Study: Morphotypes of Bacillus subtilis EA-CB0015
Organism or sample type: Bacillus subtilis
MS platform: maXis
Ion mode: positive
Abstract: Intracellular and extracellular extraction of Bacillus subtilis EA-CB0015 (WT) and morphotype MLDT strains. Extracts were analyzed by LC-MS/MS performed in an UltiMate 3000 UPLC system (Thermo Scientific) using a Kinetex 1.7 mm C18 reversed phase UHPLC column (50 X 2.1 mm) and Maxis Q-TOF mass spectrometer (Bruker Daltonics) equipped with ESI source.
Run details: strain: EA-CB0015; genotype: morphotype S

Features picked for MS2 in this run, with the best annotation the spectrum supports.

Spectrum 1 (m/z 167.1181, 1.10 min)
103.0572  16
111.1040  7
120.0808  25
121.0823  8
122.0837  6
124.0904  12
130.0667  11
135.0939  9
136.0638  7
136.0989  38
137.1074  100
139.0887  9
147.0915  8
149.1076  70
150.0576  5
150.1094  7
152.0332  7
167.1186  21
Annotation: Likely formula C9H14N2O ([M+H]+, ion C9H15N2O+).
Ranked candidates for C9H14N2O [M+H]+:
2-(3,5,6-trimethylpyrazin-2-yl)ethanol, Cc1nc(C)c(CCO)nc1C (0.18)
something else (0.82)
Assigned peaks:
m/z 167.1186 C9H15N2O+ precursor
m/z 149.1076 C9H13N2+ loss of H2O
m/z 137.1074 C8H13N2+ loss of CH2O
m/z 120.0808 C8H10N+ loss of CH5NO

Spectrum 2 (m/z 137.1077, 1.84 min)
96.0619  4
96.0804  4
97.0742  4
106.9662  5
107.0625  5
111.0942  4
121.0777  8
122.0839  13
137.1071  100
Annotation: Composition C8H13N2+; not identified further.
Assigned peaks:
m/z 137.1071 C8H13N2+ precursor
m/z 121.0777 C7H9N2+ loss of CH4
m/z 96.0804 C6H10N+ loss of C2H3N

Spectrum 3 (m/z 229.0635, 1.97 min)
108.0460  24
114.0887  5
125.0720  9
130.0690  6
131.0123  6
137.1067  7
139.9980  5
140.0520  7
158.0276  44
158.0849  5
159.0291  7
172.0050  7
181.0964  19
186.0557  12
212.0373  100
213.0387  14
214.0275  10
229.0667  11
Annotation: Likely formula C9H12N2O3S ([M+H]+, ion C9H13N2O3S+).
Assigned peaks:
m/z 229.0667 C9H13N2O3S+ precursor
m/z 212.0373 C9H10NO3S+ loss of NH3
m/z 181.0964 C9H13N2O2+ loss of OS
m/z 158.0276 C6H8NO2S+ loss of C3H5NO
m/z 140.0520 C7H10NS+ loss of C2H3NO3
m/z 137.1067 C8H13N2+ loss of CO3S
m/z 130.0690 C6H12NS+ loss of C3HNO3
m/z 125.0720 C6H9N2O+ loss of C3H4O2S
m/z 108.0460 C6H6NO+ loss of C3H7NO2S

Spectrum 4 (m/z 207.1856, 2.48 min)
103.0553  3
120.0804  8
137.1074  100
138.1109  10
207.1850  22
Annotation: Likely formula C13H22N2 ([M+H]+, ion C13H23N2+).
Assigned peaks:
m/z 207.1850 C13H23N2+ precursor
m/z 137.1074 C8H13N2+ loss of C5H10
m/z 120.0804 C8H10N+ loss of C5H13N

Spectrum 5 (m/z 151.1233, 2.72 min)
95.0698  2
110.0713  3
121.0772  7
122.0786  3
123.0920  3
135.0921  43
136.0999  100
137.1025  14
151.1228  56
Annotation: Likely formula C9H14N2 ([M+H]+, ion C9H15N2+). Class: Diazines.
Ranked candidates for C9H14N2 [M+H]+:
2-ethyl-3,5,6-trimethylpyrazine, CCc1nc(C)c(C)nc1C (0.15)
3,5-diethyl-2-methylpyrazine, CCc1cnc(C)c(CC)n1 (0.07)
Diethylmethyl pyrazine, CCc1ncc(C)nc1CC (0.06)
2,5-diethyl-3-methylpyrazine, CCc1cnc(CC)c(C)n1 (0.04)
something else (0.68)
Assigned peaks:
m/z 151.1228 C9H15N2+ precursor
m/z 135.0921 C8H11N2+ loss of CH4
m/z 121.0772 C7H9N2+ loss of C2H6

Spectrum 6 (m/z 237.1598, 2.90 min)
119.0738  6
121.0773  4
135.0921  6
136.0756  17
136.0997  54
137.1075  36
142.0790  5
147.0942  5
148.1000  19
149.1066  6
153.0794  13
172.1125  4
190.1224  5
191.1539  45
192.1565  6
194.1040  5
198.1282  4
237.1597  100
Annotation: Likely formula C13H20N2O2 ([M+H]+, ion C13H21N2O2+). Class: Carboxylic acids and derivatives.
Assigned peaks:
m/z 237.1597 C13H21N2O2+ precursor
m/z 191.1539 C12H19N2+ loss of CH2O2
m/z 190.1224 C12H16NO+ loss of CH5NO
m/z 172.1125 C12H14N+ loss of CH7NO2
m/z 149.1066 C9H13N2+ loss of C4H8O2
m/z 137.1075 C8H13N2+ loss of C5H8O2
m/z 136.0756 C8H10NO+ loss of C5H11NO
m/z 135.0921 C8H11N2+ loss of C5H10O2
m/z 121.0773 C7H9N2+ loss of C6H12O2

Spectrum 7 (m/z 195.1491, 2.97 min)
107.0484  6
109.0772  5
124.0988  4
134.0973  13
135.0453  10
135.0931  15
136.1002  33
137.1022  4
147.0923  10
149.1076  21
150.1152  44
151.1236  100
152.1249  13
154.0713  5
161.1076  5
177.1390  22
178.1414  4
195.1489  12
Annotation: Composition C11H19N2O+; not identified further.
Assigned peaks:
m/z 195.1489 C11H19N2O+ precursor
m/z 177.1390 C11H17N2+ loss of H2O
m/z 161.1076 C10H13N2+ loss of CH6O
m/z 151.1236 C9H15N2+ loss of C2H4O
m/z 149.1076 C9H13N2+ loss of C2H6O
m/z 147.0923 C9H11N2+ loss of C2H8O
m/z 135.0931 C8H11N2+ loss of C3H8O
m/z 134.0973 C9H12N+ loss of C2H7NO
m/z 109.0772 C6H9N2+ loss of C5H10O
m/z 107.0484 C7H7O+ loss of C4H12N2

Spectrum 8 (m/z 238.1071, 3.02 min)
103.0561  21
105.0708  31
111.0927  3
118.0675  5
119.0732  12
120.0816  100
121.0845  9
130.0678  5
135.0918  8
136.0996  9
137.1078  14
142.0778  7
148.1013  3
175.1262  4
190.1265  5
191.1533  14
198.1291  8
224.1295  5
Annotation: Likely formula C12H15NO4 ([M+H]+, ion C12H16NO4+).
Assigned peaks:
m/z 120.0816 C8H10N+ loss of C4H6O4
m/z 105.0708 C8H9+ loss of C4H7NO4

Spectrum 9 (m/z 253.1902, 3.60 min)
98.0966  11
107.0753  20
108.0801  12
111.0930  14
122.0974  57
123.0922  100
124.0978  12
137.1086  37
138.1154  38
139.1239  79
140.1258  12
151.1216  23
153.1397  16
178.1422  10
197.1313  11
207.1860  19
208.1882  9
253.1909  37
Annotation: Likely formula C14H24N2O2 ([M+H]+, ion C14H25N2O2+). Class: Carboxylic acids and derivatives.
Assigned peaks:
m/z 253.1909 C14H25N2O2+ precursor
m/z 207.1860 C13H23N2+ loss of CH2O2
m/z 153.1397 C9H17N2+ loss of C5H8O2
m/z 139.1239 C8H15N2+ loss of C6H10O2
m/z 137.1086 C8H13N2+ loss of C6H12O2
m/z 123.0922 C7H11N2+ loss of C7H14O2
m/z 122.0974 C8H12N+ loss of C6H13NO2
m/z 111.0930 C6H11N2+ loss of C8H14O2
m/z 108.0801 C7H10N+ loss of C7H15NO2
m/z 98.0966 C6H12N+ loss of C8H13NO2

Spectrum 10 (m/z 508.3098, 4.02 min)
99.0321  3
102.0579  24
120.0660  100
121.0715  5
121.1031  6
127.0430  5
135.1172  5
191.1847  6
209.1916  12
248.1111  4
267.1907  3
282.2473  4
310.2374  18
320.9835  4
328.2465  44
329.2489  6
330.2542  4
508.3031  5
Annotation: Likely formula C24H45NO10 ([M+H]+, ion C24H46NO10+). Class: Fatty Acyls.
Assigned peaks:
m/z 328.2465 C18H34NO4+ loss of C6H12O6
m/z 310.2374 C18H32NO3+ loss of C6H14O7
m/z 209.1916 C14H25O+
m/z 135.1172 C10H15+
m/z 120.0660 C4H10NO3+

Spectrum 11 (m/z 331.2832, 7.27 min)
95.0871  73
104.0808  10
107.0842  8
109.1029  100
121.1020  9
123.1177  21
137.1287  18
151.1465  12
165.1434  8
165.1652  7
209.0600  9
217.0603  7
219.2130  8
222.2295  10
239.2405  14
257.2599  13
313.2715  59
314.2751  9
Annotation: Likely formula C19H38O4 ([M+H]+, ion C19H39O4+).
Assigned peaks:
m/z 219.2130 C16H27+ loss of C3H12O4
m/z 165.1652 C12H21+ loss of C7H18O4
m/z 123.1177 C9H15+
m/z 121.1020 C9H13+
m/z 109.1029 C8H13+
m/z 95.0871 C7H11+

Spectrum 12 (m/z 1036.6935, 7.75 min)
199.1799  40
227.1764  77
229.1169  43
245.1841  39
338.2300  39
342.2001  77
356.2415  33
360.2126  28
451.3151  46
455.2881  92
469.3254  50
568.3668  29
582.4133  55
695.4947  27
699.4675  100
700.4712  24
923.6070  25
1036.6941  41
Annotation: Likely formula C53H93N7O13 ([M+H]+, ion C53H94N7O13+). Class: Peptidomimetics.
Assigned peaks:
m/z 1036.6941 C53H94N7O13+ precursor
m/z 227.1764 C12H23N2O2+

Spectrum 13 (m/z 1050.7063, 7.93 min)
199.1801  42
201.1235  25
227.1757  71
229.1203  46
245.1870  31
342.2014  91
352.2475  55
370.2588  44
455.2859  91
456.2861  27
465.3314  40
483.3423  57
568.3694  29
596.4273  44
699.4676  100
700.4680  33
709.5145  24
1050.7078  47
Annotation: Likely formula C54H95N7O13 ([M+H]+, ion C54H96N7O13+).
Assigned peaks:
m/z 1050.7078 C54H96N7O13+ precursor
m/z 245.1870 C12H25N2O3+
m/z 227.1757 C12H23N2O2+
m/z 201.1235 C9H17N2O3+
m/z 199.1801 C11H23N2O+

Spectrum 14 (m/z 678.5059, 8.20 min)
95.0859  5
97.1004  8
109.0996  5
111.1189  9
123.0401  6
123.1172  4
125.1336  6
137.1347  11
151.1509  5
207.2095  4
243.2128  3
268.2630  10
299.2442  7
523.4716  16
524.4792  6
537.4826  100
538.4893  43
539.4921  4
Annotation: Composition C36H73NO8P+; not identified further. Class: Glycerophospholipids.
Assigned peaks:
m/z 523.4716 C33H63O4+ loss of C3H10NO4P
m/z 268.2630 C17H34NO+
m/z 207.2095 C15H27+
m/z 125.1336 C9H17+
m/z 97.1004 C7H13+
m/z 95.0859 C7H11+
